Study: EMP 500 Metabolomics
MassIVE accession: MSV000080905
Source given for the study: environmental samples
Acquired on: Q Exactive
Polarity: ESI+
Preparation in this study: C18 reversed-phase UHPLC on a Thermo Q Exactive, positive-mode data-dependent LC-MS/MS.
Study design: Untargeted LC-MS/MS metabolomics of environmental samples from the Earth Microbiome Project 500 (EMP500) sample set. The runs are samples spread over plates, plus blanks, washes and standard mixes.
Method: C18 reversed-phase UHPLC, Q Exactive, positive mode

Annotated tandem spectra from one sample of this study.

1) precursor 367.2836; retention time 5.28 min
349.274   610 = C22H37O3+ (loss of H2O), 335.258   277 = C21H35O3+ (loss of CH4O), 318.250   119, 317.247   1000 = C21H33O2+ (loss of CH6O2), 289.252   183 = C20H33O+ (loss of C2H6O3), 209.190   189 = C14H25O+, 165.127   586 = C11H17O+, 119.085   110 = C9H11+, 109.065   99 = C7H9O+, 99.080   227 = C6H11O+, 95.086   177 = C7H11+, 81.070   175 = C6H9+, 71.086   260 = C5H11+, 69.070   107 = C5H9+
Result: Ion formula C22H39O4+; adduct and structure open. Confidence 0.99.

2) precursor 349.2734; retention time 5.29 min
349.274   561 = C22H37O3+ precursor, 318.250   117, 317.247   1000 = C21H33O2+ (loss of CH4O), 289.252   106 = C20H33O+ (loss of C2H4O2), 177.127   122 = C12H17O+, 165.127   881 = C11H17O+, 161.133   98 = C12H17+, 147.117   95 = C11H15+, 119.085   115 = C9H11+, 109.101   91 = C8H13+, 109.065   148 = C7H9O+, 95.086   129 = C7H11+, 81.070   130 = C6H9+, 69.070   101 = C5H9+
Result: Ion formula C22H37O3+; adduct and structure open. Confidence 0.99. Co-elutes with 1, which gives this ion as a fragment: possibly formed in the source.

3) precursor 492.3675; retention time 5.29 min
415.320   275 = C27H43O3+ (loss of C2H7NO2), 397.310   551 = C27H41O2+ (loss of C2H9NO3), 315.268   195 = C22H35O+, 297.257   128 = C22H33+, 271.241   108 = C20H31+, 203.179   116 = C15H23+, 189.164   358 = C14H21+, 177.164   1000 = C13H21+, 163.148   183 = C12H19+, 121.101   126 = C9H13+, 109.101   165 = C8H13+, 107.085   111 = C8H11+, 95.085   171 = C7H11+, 81.070   99 = C6H9+
Result: Ion formula C29H50NO5+; adduct and structure open. Confidence 0.98.

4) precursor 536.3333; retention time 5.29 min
495.308   543, 380.303   193 = C25H41NaO+•, 336.276   216, 315.268   253 = C22H35O+, 202.131   237, 201.127   270 = C14H17O+, 174.100   261, 173.096   388 = C12H13O+, 171.117   220 = C13H15+, 160.084   595, 159.080   1000 = C11H11O+, 109.101   242 = C8H13+, 95.086   323 = C7H11+, 81.070   172 = C6H9+
Result: Ion formula C31H47NNaO5+; adduct and structure open. Another ion of the same compound would help confirm this. Confidence 0.95.

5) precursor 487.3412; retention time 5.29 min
413.304   219 = C27H41O3+ (loss of C3H6O2), 395.294   826 = C27H39O2+ (loss of C3H8O3), 367.299   589 = C26H39O+, 243.138   391 = C16H19O2+, 217.122   419 = C14H17O2+, 203.179   227 = C15H23+, 177.164   1000 = C13H21+, 163.148   251 = C12H19+, 151.148   225 = C11H19+, 147.117   219 = C11H15+, 123.117   270 = C9H15+, 109.101   388 = C8H13+, 95.085   507 = C7H11+, 81.070   247 = C6H9+
Result: Ion C30H47O5+, likely [M+H]+ of C30H46O5; structure open. Confidence 0.93.
